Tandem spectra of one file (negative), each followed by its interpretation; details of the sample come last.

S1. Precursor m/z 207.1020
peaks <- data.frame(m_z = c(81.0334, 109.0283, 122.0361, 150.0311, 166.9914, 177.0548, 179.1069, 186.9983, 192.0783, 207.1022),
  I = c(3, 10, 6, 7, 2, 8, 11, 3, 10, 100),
  annotation = c("C5H5O-", "C6H5O2- (C6H10O lost)", NA, NA, NA, "C10H9O3- (C2H6 lost)", "C11H15O2- (CO lost)", NA, NA, "C12H15O3- (precursor)"))
Annotation: Tentative composition C12H15O3-. It comes off at 388 s. CE 40.

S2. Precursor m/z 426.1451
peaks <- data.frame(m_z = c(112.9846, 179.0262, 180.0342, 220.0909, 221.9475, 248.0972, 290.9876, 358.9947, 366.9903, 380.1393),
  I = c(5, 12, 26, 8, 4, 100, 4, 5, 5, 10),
  annotation = c(NA, NA, NA, NA, NA, NA, NA, NA, NA, "C16H22N5O4S- (CH2O2 lost)"))
Annotation: Ion formula C17H24N5O6S-; adduct and structure open. Class: Purine nucleosides. It comes off at 386 s. CE 40.

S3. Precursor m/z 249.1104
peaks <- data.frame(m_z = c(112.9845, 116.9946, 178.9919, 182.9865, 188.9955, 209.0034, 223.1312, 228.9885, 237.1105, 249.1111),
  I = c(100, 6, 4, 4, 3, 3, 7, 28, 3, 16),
  annotation = c("C2H2NaO4-", NA, NA, NA, NA, NA, NA, NA, NA, "C12H18NaO4- (precursor)"))
Annotation: Likely formula C12H20O4 ([M+Na-2H]-, ion C12H18NaO4-). This ion alone may not settle the call. It comes off at 383 s. CE 40.

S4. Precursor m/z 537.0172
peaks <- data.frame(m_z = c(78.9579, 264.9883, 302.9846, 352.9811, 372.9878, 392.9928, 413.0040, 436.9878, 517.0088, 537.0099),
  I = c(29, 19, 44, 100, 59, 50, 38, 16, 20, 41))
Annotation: Unassigned. It comes off at 388 s. CE 40.

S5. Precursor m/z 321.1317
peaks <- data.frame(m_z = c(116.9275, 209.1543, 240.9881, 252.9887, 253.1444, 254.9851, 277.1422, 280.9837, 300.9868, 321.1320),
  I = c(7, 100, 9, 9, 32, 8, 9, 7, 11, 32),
  annotation = c(NA, "C13H21O2-", NA, NA, "C14H21O4- (CHNaO2 lost)", NA, "C14H22NaO4- (CO2 lost)", NA, NA, "C15H22NaO6- (precursor)"))
Annotation: Likely formula C14H22O4 ([M-H+HCOONa]-, ion C15H22NaO6-). This ion alone may not settle the call. It comes off at 386 s. CE 40.

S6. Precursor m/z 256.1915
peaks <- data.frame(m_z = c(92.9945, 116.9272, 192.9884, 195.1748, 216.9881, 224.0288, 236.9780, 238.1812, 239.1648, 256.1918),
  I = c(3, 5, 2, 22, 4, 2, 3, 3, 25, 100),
  annotation = c(NA, NA, NA, "C13H23O- (CH3NO2 lost)", NA, NA, NA, "C14H24NO2- (H2O lost)", "C14H23O3- (NH3 lost)", "C14H26NO3- (precursor)"))
Annotation: Likely formula C14H27NO3 ([M-H]-, ion C14H26NO3-). It comes off at 395 s. CE 40.
Possible structures for C14H27NO3 [M-H]- (probability): 0.20 14-amino-14-oxotetradecanoic acid, NC(=O)CCCCCCCCCCCCC(=O)O (in silico); 0.80 other

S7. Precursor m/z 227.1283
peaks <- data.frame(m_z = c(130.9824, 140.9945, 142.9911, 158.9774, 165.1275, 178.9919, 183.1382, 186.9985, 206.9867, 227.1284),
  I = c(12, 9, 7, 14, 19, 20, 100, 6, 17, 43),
  annotation = c(NA, NA, NA, NA, "C11H17O- (CH2O3 lost)", NA, "C11H19O2- (CO2 lost)", NA, NA, "C12H19O4- (precursor)"))
Annotation: Likely formula C12H20O4 ([M-H]-, ion C12H19O4-). It comes off at 382 s. CE 40.

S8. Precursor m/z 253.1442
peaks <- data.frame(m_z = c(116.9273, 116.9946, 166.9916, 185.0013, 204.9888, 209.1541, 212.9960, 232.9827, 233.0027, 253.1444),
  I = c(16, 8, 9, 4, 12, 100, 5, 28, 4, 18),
  annotation = c(NA, NA, NA, NA, NA, "C13H21O2- (CO2 lost)", NA, NA, NA, "C14H21O4- (precursor)"))
Annotation: Likely formula C14H22O4 ([M-H]-, ion C14H21O4-). It comes off at 384 s. CE 40.
Possible structures for C14H22O4 [M-H]- (probability): 0.10 C=C1C(=O)OC(CCCCCCCC)C1C(=O)O; 0.90 other

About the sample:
Species: Edwardsiella tarda
Instrument: Agilent 6470A
Medium: M9 minimal medium
Material: Bacterial cells
Strain: ATCC 15947
Treatment: exogenous L-arginine
Time: 5 h
This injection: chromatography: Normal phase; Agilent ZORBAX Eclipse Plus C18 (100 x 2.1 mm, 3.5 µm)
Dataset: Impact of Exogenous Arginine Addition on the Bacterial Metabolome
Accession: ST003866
